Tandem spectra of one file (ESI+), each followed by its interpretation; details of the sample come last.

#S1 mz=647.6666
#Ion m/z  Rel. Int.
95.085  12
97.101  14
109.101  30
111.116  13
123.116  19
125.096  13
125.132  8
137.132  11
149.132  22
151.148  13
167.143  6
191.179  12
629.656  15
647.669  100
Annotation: C44H87O2+; most likely C44H86O2 as [M+H]+. No structure assigned. (p = 0.81). Eluted at 68.8 min.
Annotated peaks: 647.669 = precursor | 629.656 = C44H85O+ (H2O lost) | 191.179 = C14H23+ | 167.143 = C11H19O+ | 151.148 = C11H19+ | 149.132 = C11H17+ | 137.132 = C10H17+ | 125.132 = C9H17+ | 125.096 = C8H13O+ | 123.116 = C9H15+ | 111.116 = C8H15+ | 109.101 = C8H13+ | 97.101 = C7H13+ | 95.085 = C7H11+

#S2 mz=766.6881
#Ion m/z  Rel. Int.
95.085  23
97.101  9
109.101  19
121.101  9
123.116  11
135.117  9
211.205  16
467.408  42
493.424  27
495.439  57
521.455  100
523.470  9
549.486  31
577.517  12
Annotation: [M+NH4]+ of TG 44:1, C47H88O6 (rule-based lipid annotation). Eluted at 69.6 min.
Annotated peaks: 577.517 = C37H69O4+ (C10H23NO2 lost) | 549.486 = C35H65O4+ | 523.470 = C33H63O4+ | 521.455 = C33H61O4+ | 495.439 = C31H59O4+ | 493.424 = C31H57O4+ | 467.408 = C29H55O4+ | 211.205 = C14H27O+ | 135.117 = C10H15+ | 123.116 = C9H15+ | 121.101 = C9H13+ | 109.101 = C8H13+ | 97.101 = C7H13+ | 95.085 = C7H11+

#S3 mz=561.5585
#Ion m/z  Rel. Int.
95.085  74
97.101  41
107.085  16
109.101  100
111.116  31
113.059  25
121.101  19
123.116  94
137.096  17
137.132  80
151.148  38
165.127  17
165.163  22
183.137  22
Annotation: Best ion formula, uncertain: C38H73O2+. (p = 0.78). Eluted at 64.3 min.
Annotated peaks: 183.137 = C11H19O2+ | 165.163 = C12H21+ | 165.127 = C11H17O+ | 151.148 = C11H19+ | 137.132 = C10H17+ | 137.096 = C9H13O+ | 123.116 = C9H15+ | 121.101 = C9H13+ | 113.059 = C6H9O2+ | 111.116 = C8H15+ | 109.101 = C8H13+ | 107.085 = C8H11+ | 97.101 = C7H13+ | 95.085 = C7H11+

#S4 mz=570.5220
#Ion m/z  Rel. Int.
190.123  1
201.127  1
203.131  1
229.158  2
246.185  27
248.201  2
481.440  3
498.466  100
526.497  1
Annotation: Best ion formula, uncertain: C38H68NO2+. (p = 0.81). Eluted at 68.1 min.
Annotated peaks: 498.466 = C34H60NO+ (C4H8O lost) | 246.185 = C16H24NO+

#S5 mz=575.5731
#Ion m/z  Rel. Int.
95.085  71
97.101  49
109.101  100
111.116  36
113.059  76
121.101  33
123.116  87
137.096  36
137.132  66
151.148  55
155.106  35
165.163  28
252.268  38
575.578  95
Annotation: Best ion formula, uncertain: C39H75O2+. (p = 0.56). Eluted at 64.7 min.
Annotated peaks: 575.578 = precursor | 165.163 = C12H21+ | 155.106 = C9H15O2+ | 151.148 = C11H19+ | 137.132 = C10H17+ | 137.096 = C9H13O+ | 123.116 = C9H15+ | 121.101 = C9H13+ | 113.059 = C6H9O2+ | 111.116 = C8H15+ | 109.101 = C8H13+ | 97.101 = C7H13+ | 95.085 = C7H11+

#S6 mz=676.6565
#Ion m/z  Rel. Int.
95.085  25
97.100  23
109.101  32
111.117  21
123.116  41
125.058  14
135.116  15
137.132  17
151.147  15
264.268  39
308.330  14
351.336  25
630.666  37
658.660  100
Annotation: Lipid: Cer 18:1;O2/26:1 (C44H85NO3, [M+H]+). Double-bond positions are not determined. Eluted at 66.5 min.
Annotated peaks: 308.330 = C21H42N+ | 264.268 = C18H34N+ | 151.147 = C11H19+ | 137.132 = C10H17+ | 135.116 = C10H15+ | 123.116 = C9H15+ | 111.117 = C8H15+ | 109.101 = C8H13+ | 97.100 = C7H13+ | 95.085 = C7H11+

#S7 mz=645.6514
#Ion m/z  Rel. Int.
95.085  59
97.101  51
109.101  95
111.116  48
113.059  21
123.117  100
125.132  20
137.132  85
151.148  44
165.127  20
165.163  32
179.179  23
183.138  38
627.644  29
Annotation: Best ion formula, uncertain: C44H85O2+. (p = 0.64). Eluted at 68.2 min.
Annotated peaks: 627.644 = C44H83O+ (H2O lost) | 183.138 = C11H19O2+ | 179.179 = C13H23+ | 165.163 = C12H21+ | 165.127 = C11H17O+ | 151.148 = C11H19+ | 137.132 = C10H17+ | 125.132 = C9H17+ | 123.117 = C9H15+ | 113.059 = C6H9O2+ | 111.116 = C8H15+ | 109.101 = C8H13+ | 97.101 = C7H13+ | 95.085 = C7H11+

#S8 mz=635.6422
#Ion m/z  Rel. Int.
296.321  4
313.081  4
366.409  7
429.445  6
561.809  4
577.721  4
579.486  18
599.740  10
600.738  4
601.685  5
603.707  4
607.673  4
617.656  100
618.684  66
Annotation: No annotation. Eluted at 65.9 min.

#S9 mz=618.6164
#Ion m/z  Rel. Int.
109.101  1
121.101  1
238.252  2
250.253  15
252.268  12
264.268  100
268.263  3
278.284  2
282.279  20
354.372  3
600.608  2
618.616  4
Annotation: Level 3: Cer 18:1;O2/23:0 | C41H81NO3 | [M+H-H2O]+. Eluted at 65.7 min.
Annotated peaks: 618.616 = precursor | 282.279 = C18H36NO+ | 264.268 = C18H34N+ | 252.268 = C17H34N+ | 250.253 = C17H32N+

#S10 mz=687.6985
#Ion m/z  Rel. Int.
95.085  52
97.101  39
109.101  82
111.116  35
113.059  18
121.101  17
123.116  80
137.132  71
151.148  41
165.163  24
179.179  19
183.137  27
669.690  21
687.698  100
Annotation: Formula C47H90O2 ([M+H]+), rings plus double bonds: 3. No structure assigned. Eluted at 69.6 min.
Annotated peaks: 687.698 = precursor | 669.690 = C47H89O+ (H2O lost) | 183.137 = C11H19O2+ | 179.179 = C13H23+ | 165.163 = C12H21+ | 151.148 = C11H19+ | 137.132 = C10H17+ | 123.116 = C9H15+ | 121.101 = C9H13+ | 113.059 = C6H9O2+ | 111.116 = C8H15+ | 109.101 = C8H13+ | 97.101 = C7H13+ | 95.085 = C7H11+

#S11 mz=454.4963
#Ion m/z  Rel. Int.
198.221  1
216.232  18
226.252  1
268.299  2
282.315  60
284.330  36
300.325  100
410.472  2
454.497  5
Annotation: C30H64NO+; most likely C30H64NO as [M]+. No structure assigned. (p = 0.78). Eluted at 69.8 min.
Annotated peaks: 454.497 = precursor | 300.325 = C19H42NO+ (C11H22 lost) | 284.330 = C19H42N+ (C11H22O lost) | 282.315 = C19H40N+ (C11H24O lost) | 216.232 = C13H30NO+

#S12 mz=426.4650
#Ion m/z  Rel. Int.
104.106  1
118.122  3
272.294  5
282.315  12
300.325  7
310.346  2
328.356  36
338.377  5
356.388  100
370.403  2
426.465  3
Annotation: Composition C28H60NO+; not identified further. (p = 0.97). Eluted at 70.0 min.
Annotated peaks: 426.465 = precursor | 356.388 = C23H50NO+ (C5H10 lost) | 338.377 = C23H48N+ (C5H12O lost) | 328.356 = C21H46NO+ (C7H14 lost) | 300.325 = C19H42NO+ (C9H18 lost) | 282.315 = C19H40N+ (C9H20O lost) | 272.294 = C17H38NO+ (C11H22 lost)

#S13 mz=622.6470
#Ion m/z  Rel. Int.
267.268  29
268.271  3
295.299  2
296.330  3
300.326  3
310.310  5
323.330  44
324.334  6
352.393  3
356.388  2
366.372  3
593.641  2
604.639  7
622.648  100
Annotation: Best ion formula, uncertain: C41H84NO2+. (p = 0.86). Eluted at 66.5 min.
Annotated peaks: 622.648 = precursor | 604.639 = C41H82NO+ (H2O lost) | 366.372 = C24H48NO+ | 356.388 = C23H50NO+ | 352.393 = C24H50N+ | 323.330 = C22H43O+ | 310.310 = C20H40NO+ | 300.326 = C19H42NO+ | 296.330 = C20H42N+ | 295.299 = C20H39O+ | 267.268 = C18H35O+

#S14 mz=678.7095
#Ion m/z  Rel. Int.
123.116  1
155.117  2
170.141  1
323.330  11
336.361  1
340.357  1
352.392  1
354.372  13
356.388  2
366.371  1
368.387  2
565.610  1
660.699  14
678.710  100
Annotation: Composition C45H92NO2+; not identified further. (p = 0.94). Eluted at 70.0 min.
Annotated peaks: 678.710 = precursor | 660.699 = C45H90NO+ (H2O lost) | 368.387 = C24H50NO+ | 366.371 = C24H48NO+ | 356.388 = C23H50NO+ | 354.372 = C23H48NO+ | 352.392 = C24H50N+ | 340.357 = C22H46NO+ | 336.361 = C23H46N+ | 323.330 = C22H43O+ | 123.116 = C9H15+

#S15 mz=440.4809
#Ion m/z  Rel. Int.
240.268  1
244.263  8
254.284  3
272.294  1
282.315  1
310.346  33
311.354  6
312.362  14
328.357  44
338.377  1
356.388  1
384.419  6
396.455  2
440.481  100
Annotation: Composition C29H62NO+; not identified further. (p = 1.00). Eluted at 69.6 min.
Annotated peaks: 440.481 = precursor | 396.455 = C27H58N+ (C2H4O lost) | 384.419 = C25H54NO+ (C4H8 lost) | 328.357 = C21H46NO+ (C8H16 lost) | 312.362 = C21H46N+ (C8H16O lost) | 310.346 = C21H44N+ (C8H18O lost) | 254.284 = C17H36N+ (C12H26O lost) | 244.263 = C15H34NO+ (C14H28 lost)

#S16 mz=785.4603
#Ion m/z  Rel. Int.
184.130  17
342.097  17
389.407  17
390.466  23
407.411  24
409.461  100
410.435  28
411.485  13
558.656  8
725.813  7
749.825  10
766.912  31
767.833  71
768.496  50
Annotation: Unassigned. Eluted at 66.9 min.

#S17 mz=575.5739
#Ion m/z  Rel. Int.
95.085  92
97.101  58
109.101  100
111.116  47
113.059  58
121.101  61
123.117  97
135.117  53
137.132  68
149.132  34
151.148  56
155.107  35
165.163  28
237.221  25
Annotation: Best ion formula, uncertain: C39H75O2+. (p = 0.56). Eluted at 65.7 min.
Annotated peaks: 237.221 = C16H29O+ | 165.163 = C12H21+ | 155.107 = C9H15O2+ | 151.148 = C11H19+ | 149.132 = C11H17+ | 137.132 = C10H17+ | 135.117 = C10H15+ | 123.117 = C9H15+ | 121.101 = C9H13+ | 113.059 = C6H9O2+ | 111.116 = C8H15+ | 109.101 = C8H13+ | 97.101 = C7H13+ | 95.085 = C7H11+

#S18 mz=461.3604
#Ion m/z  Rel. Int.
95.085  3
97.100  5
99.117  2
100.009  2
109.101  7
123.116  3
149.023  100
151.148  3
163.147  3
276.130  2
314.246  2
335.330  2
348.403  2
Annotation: Composition C29H49O4+; not identified further. Likely class: Benzene and substituted derivatives. (p = 0.99). Eluted at 66.5 min.
Annotated peaks: 149.023 = C8H5O3+ | 109.101 = C8H13+ | 97.100 = C7H13+

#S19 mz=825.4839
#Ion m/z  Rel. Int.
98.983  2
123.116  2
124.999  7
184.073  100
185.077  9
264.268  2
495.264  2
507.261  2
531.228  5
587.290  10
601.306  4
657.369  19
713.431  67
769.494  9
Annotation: No annotation. Eluted at 66.4 min.

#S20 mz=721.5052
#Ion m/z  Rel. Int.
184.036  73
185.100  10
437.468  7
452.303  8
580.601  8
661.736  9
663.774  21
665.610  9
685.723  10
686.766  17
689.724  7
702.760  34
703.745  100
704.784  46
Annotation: Not annotated. Eluted at 65.7 min.

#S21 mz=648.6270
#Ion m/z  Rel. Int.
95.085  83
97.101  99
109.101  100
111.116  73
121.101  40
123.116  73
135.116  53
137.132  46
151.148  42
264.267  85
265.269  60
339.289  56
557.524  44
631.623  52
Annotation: Level 3: Cer 18:1;O2/24:1 | C42H81NO3 | [M+H]+. Double-bond positions are not determined. Eluted at 64.6 min.
Annotated peaks: 339.289 = C21H39O3+ | 264.267 = C18H34N+ | 151.148 = C11H19+ | 137.132 = C10H17+ | 135.116 = C10H15+ | 123.116 = C9H15+ | 121.101 = C9H13+ | 111.116 = C8H15+ | 109.101 = C8H13+ | 97.101 = C7H13+ | 95.085 = C7H11+

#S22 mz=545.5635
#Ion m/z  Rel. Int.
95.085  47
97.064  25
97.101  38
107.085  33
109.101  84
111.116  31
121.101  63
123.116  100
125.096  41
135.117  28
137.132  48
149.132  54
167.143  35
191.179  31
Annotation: Best ion formula, uncertain: C38H73O+. Another ion of the same compound would help confirm this. (p = 0.73). Eluted at 65.5 min.
Annotated peaks: 191.179 = C14H23+ | 167.143 = C11H19O+ | 149.132 = C11H17+ | 137.132 = C10H17+ | 135.117 = C10H15+ | 125.096 = C8H13O+ | 123.116 = C9H15+ | 121.101 = C9H13+ | 111.116 = C8H15+ | 109.101 = C8H13+ | 107.085 = C8H11+ | 97.101 = C7H13+ | 97.064 = C6H9O+ | 95.085 = C7H11+

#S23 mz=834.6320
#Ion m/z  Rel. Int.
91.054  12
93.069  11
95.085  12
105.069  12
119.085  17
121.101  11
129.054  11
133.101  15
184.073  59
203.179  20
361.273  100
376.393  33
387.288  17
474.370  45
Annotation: Composition C49H89NO7P+; not identified further. Likely class: Glycerophospholipids. (p = 0.93). Eluted at 64.5 min.
Annotated peaks: 474.370 = C26H53NO4P+ | 387.288 = C25H39O3+ | 376.393 = C26H50N+ | 361.273 = C23H37O3+ | 203.179 = C15H23+ | 184.073 = C5H15NO4P+ | 133.101 = C10H13+ | 129.054 = C6H9O3+ | 121.101 = C9H13+ | 119.085 = C9H11+ | 105.069 = C8H9+ | 95.085 = C7H11+ | 93.069 = C7H9+ | 91.054 = C7H7+

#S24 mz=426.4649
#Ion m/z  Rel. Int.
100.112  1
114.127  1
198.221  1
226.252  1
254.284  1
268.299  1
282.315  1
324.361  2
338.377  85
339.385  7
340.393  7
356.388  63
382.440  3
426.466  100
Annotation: Composition C28H60NO+; not identified further. Likely class: Organonitrogen compounds. (p = 0.98). Eluted at 69.0 min.
Annotated peaks: 426.466 = precursor | 356.388 = C23H50NO+ (C5H10 lost) | 340.393 = C23H50N+ (C5H10O lost) | 338.377 = C23H48N+ (C5H12O lost)

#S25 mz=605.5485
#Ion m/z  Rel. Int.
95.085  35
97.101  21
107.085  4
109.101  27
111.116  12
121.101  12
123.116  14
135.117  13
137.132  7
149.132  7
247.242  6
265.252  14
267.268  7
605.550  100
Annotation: Composition C39H73O4+; not identified further. Likely class: Glycerolipids. (p = 1.00). Eluted at 64.4 min.
Annotated peaks: 605.550 = precursor | 267.268 = C18H35O+ | 265.252 = C18H33O+ | 247.242 = C18H31+ | 149.132 = C11H17+ | 137.132 = C10H17+ | 135.117 = C10H15+ | 123.116 = C9H15+ | 121.101 = C9H13+ | 111.116 = C8H15+ | 109.101 = C8H13+ | 107.085 = C8H11+ | 97.101 = C7H13+ | 95.085 = C7H11+

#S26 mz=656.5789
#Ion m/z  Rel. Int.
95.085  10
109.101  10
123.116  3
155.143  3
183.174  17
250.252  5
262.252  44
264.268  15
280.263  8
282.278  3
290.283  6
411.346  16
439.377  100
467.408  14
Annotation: Composition C39H78NO6+; not identified further. Likely class: Glycerolipids. (p = 1.00). Eluted at 65.2 min.
Annotated peaks: 467.408 = C29H55O4+ (C10H23NO2 lost) | 439.377 = C27H51O4+ | 411.346 = C25H47O4+ | 290.283 = C20H36N+ | 280.263 = C18H34NO+ | 264.268 = C18H34N+ | 262.252 = C18H32N+ | 250.252 = C17H32N+ | 183.174 = C12H23O+ | 109.101 = C8H13+ | 95.085 = C7H11+

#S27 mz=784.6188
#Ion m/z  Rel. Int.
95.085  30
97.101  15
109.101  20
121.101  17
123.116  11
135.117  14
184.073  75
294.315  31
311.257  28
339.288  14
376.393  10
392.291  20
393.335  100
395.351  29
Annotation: Composition C45H87NO7P+; not identified further. Likely class: Glycerophospholipids. (p = 0.97). Eluted at 64.4 min.
Annotated peaks: 395.351 = C25H47O3+ | 393.335 = C25H45O3+ | 392.291 = C20H43NO4P+ | 376.393 = C26H50N+ | 339.288 = C21H39O3+ | 311.257 = C19H35O3+ | 294.315 = C20H40N+ | 184.073 = C5H15NO4P+ | 135.117 = C10H15+ | 123.116 = C9H15+ | 121.101 = C9H13+ | 109.101 = C8H13+ | 97.101 = C7H13+ | 95.085 = C7H11+

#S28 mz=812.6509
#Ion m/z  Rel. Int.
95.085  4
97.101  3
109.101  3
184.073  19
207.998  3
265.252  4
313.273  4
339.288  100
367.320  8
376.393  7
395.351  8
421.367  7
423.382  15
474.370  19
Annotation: C47H91NO7P+; most likely C47H90NO7P as [M+H]+. No structure assigned. Likely class: Glycerophospholipids. (p = 0.99). Eluted at 65.6 min.
Annotated peaks: 474.370 = C26H53NO4P+ | 423.382 = C27H51O3+ | 421.367 = C27H49O3+ | 395.351 = C25H47O3+ | 376.393 = C26H50N+ | 367.320 = C23H43O3+ | 339.288 = C21H39O3+ | 184.073 = C5H15NO4P+ | 95.085 = C7H11+

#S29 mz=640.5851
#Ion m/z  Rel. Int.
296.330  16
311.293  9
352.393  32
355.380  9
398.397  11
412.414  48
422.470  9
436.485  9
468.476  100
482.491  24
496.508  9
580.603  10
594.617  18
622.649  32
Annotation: Composition C39H78NO5+; not identified further. Likely class: Glycerolipids. (p = 0.99). Eluted at 64.6 min.
Annotated peaks: 496.508 = C32H66NO2+ (C7H12O3 lost) | 482.491 = C31H64NO2+ (C8H14O3 lost) | 468.476 = C30H62NO2+ (C9H16O3 lost) | 436.485 = C30H62N+ | 422.470 = C29H60N+ | 412.414 = C26H54NO2+ | 398.397 = C25H52NO2+ | 352.393 = C24H50N+ | 311.293 = C20H39O2+ | 296.330 = C20H42N+

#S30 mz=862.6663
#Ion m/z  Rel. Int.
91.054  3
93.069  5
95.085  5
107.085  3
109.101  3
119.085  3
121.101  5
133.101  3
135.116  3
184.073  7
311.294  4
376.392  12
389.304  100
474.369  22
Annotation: Composition C51H93NO7P+; not identified further. Likely class: Glycerophospholipids. (p = 0.95). Eluted at 65.5 min.
Annotated peaks: 474.369 = C26H53NO4P+ | 389.304 = C25H41O3+ | 376.392 = C26H50N+ | 184.073 = C5H15NO4P+ | 121.101 = C9H13+ | 95.085 = C7H11+ | 93.069 = C7H9+

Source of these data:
Organism: Homo sapiens
Mass spectrometer: LTQ Orbitrap Velos
Method: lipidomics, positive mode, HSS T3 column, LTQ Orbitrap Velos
Treatment: icMERS-CoV infection
Material: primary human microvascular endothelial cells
Extract: MPLEx chloroform phase (lipids)
Time: 24 h
Dataset: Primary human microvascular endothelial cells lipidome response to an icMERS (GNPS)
